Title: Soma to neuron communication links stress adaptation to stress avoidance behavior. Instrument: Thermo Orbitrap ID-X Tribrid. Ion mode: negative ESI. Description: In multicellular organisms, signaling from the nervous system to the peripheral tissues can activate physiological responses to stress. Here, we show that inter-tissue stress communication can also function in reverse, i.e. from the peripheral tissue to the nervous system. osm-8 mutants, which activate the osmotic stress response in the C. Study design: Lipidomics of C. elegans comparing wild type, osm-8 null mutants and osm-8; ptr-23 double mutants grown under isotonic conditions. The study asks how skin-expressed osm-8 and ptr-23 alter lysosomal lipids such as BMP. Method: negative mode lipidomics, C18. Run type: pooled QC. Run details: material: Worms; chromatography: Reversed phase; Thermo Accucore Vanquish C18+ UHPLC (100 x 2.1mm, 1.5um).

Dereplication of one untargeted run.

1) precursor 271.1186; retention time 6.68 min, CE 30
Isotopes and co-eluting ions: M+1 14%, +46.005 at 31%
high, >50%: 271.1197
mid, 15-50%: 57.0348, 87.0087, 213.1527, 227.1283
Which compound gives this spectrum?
Ion formula C13H19O6-; adduct and structure open.
Peaks:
  57.0348 C3H5O-
  87.0087 C3H3O3-
  227.1283 C12H19O4- (CO2 lost)
  271.1197 C13H19O6- (precursor)

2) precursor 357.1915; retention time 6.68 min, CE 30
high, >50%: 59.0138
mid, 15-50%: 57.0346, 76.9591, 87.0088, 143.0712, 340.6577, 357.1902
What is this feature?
Ion formula C18H29O7-; adduct and structure open.
Peaks:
  57.0346 C3H5O-
  59.0138 C2H3O2-
  87.0088 C3H3O3-
  143.0712 C7H11O3-
  357.1902 C18H29O7- (precursor)

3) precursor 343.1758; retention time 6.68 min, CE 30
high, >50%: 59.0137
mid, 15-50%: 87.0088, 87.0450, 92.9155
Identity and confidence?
Ion formula C17H27O7-; adduct and structure open.
Peaks:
  59.0137 C2H3O2-
  87.0088 C3H3O3-
  87.0450 C4H7O2-

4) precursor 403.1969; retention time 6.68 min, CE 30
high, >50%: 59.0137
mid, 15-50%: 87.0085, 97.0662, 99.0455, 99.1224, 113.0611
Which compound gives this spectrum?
Ion formula C19H31O9-; adduct and structure open.
Peaks:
  59.0137 C2H3O2-
  87.0085 C3H3O3-
  97.0662 C6H9O-
  99.0455 C5H7O2-
  113.0611 C6H9O2-

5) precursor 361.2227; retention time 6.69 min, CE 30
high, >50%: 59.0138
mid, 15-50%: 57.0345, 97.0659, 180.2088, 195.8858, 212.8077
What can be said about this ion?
Ion formula C18H33O7-; adduct and structure open.
Peaks:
  57.0345 C3H5O-
  59.0138 C2H3O2-
  97.0659 C6H9O-

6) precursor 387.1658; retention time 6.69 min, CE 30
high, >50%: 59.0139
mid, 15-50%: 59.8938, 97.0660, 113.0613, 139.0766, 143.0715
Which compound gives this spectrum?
Ion formula C18H27O9-; adduct and structure open.
Peaks:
  59.0139 C2H3O2-
  97.0660 C6H9O-
  113.0613 C6H9O2-
  139.0766 C8H11O2-
  143.0715 C7H11O3-

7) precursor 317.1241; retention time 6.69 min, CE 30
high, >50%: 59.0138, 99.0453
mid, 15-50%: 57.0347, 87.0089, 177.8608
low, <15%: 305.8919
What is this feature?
Ion formula C14H21O8-; adduct and structure open.
Peaks:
  57.0347 C3H5O-
  59.0138 C2H3O2-
  87.0089 C3H3O3-
  99.0453 C5H7O2-

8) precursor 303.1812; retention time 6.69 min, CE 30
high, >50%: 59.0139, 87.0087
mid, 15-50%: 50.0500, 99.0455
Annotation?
Ion formula C15H27O6-; adduct and structure open.
Peaks:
  59.0139 C2H3O2-
  87.0087 C3H3O3-
  99.0455 C5H7O2-

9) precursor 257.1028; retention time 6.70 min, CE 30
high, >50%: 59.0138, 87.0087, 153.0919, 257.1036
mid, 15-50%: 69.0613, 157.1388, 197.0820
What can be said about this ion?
Ion formula C12H17O6-; adduct and structure open.
Peaks:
  59.0138 C2H3O2-
  87.0087 C3H3O3-
  153.0919 C9H13O2-
  197.0820 C10H13O4- (C2H4O2 lost)
  257.1036 C12H17O6- (precursor)

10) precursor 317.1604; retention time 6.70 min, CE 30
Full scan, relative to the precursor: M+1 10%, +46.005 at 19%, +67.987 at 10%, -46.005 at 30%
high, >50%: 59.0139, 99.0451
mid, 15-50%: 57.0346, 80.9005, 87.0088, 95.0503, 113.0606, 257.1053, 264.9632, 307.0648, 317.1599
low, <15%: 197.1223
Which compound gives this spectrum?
Ion formula C15H25O7-; adduct and structure open.
Peaks:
  57.0346 C3H5O-
  59.0139 C2H3O2-
  87.0088 C3H3O3-
  95.0503 C6H7O-
  99.0451 C5H7O2-
  113.0606 C6H9O2-
  317.1599 C15H25O7- (precursor)

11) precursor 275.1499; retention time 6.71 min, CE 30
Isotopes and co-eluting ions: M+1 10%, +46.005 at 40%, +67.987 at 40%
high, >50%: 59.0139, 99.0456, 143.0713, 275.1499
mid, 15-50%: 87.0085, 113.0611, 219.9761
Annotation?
Ion formula C13H23O6-; adduct and structure open.
Peaks:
  59.0139 C2H3O2-
  87.0085 C3H3O3-
  99.0456 C5H7O2-
  113.0611 C6H9O2-
  143.0713 C7H11O3-
  275.1499 C13H23O6- (precursor)

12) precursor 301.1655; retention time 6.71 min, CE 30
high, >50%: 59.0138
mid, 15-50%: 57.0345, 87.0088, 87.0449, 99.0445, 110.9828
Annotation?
Ion formula C15H25O6-; adduct and structure open.
Peaks:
  57.0345 C3H5O-
  59.0138 C2H3O2-
  87.0088 C3H3O3-
  87.0449 C4H7O2-
  99.0445 C5H7O2-

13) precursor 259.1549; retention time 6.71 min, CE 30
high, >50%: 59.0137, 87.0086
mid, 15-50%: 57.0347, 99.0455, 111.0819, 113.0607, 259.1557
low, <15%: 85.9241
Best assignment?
Ion formula C13H23O5-; adduct and structure open.
Peaks:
  57.0347 C3H5O-
  59.0137 C2H3O2-
  87.0086 C3H3O3-
  99.0455 C5H7O2-
  111.0819 C7H11O-
  113.0607 C6H9O2-
  259.1557 C13H23O5- (precursor)

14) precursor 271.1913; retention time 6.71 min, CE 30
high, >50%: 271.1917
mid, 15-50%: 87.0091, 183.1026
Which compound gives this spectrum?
Ion formula C15H27O4-; adduct and structure open.
Peaks:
  87.0091 C3H3O3-
  183.1026 C10H15O3- (C5H12O lost)
  271.1917 C15H27O4- (precursor)

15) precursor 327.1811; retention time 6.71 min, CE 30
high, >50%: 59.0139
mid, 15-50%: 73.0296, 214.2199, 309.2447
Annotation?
Ion formula C17H27O6-; adduct and structure open.
Peaks:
  59.0139 C2H3O2-
  73.0296 C3H5O2-

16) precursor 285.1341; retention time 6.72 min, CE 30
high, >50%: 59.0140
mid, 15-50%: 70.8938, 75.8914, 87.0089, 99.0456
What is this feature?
Ion formula C14H21O6-; adduct and structure open.
Peaks:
  59.0140 C2H3O2-
  87.0089 C3H3O3-
  99.0456 C5H7O2-

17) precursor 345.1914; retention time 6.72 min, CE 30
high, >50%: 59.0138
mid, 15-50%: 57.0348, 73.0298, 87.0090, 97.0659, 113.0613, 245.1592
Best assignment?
Ion formula C17H29O7-; adduct and structure open.
Peaks:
  57.0348 C3H5O-
  59.0138 C2H3O2-
  73.0298 C3H5O2-
  87.0090 C3H3O3-
  97.0659 C6H9O-
  113.0613 C6H9O2-

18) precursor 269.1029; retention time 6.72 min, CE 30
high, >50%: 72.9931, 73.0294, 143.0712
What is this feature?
Ion formula C13H17O6-; adduct and structure open.
Peaks:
  72.9931 C2HO3-
  73.0294 C3H5O2-
  143.0712 C7H11O3-

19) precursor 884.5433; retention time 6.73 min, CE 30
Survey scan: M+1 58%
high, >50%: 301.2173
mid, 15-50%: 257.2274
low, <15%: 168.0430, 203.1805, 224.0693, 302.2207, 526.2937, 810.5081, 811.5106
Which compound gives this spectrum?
Fragments are those of a phosphatidylcholine. Mass fits PC 20:5_20:5, C48H76NO8P, as [M+CH3COO]-.
Peaks:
  168.0430 C4H11NO4P-
  257.2274 C19H29-
  301.2173 C20H29O2-
  526.2937 C27H45NO7P-
  810.5081 C47H73NO8P- (C3H6O2 lost)

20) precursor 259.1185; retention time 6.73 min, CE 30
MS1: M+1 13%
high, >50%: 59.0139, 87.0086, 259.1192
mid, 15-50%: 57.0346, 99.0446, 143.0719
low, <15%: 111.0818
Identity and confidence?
Ion formula C12H19O6-; adduct and structure open.
Peaks:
  57.0346 C3H5O-
  59.0139 C2H3O2-
  87.0086 C3H3O3-
  99.0446 C5H7O2-
  111.0818 C7H11O-
  143.0719 C7H11O3-
  259.1192 C12H19O6- (precursor)

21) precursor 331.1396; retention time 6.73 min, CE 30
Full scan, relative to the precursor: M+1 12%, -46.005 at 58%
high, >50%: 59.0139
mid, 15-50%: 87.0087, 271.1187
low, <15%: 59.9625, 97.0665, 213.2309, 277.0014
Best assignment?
Ion formula C15H23O8-; adduct and structure open.
Peaks:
  59.0139 C2H3O2-
  87.0087 C3H3O3-
  97.0665 C6H9O-
  271.1187 C13H19O6- (C2H4O2 lost)

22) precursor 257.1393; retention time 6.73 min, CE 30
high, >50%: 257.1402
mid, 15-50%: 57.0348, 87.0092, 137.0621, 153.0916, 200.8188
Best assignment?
Ion formula C13H21O5-; adduct and structure open.
Peaks:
  57.0348 C3H5O-
  87.0092 C3H3O3-
  153.0916 C9H13O2-
  257.1402 C13H21O5- (precursor)

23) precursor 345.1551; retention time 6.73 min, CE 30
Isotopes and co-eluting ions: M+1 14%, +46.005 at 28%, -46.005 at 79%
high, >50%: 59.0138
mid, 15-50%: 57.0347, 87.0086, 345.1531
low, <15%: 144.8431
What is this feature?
Ion formula C16H25O8-; adduct and structure open.
Peaks:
  57.0347 C3H5O-
  59.0138 C2H3O2-
  87.0086 C3H3O3-
  345.1531 C16H25O8- (precursor)

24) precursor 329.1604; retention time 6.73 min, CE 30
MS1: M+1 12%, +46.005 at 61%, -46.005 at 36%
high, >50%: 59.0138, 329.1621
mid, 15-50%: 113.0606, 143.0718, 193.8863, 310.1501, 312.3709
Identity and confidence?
Ion formula C16H25O7-; adduct and structure open.
Peaks:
  59.0138 C2H3O2-
  113.0606 C6H9O2-
  143.0718 C7H11O3-
  329.1621 C16H25O7- (precursor)

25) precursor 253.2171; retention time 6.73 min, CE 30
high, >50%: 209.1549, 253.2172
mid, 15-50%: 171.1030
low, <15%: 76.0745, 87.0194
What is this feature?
Ion formula C16H29O2-; adduct and structure open. Possibly formed in the source.
Peaks:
  209.1549 C13H21O2- (C3H8 lost)
  253.2172 C16H29O2- (precursor)
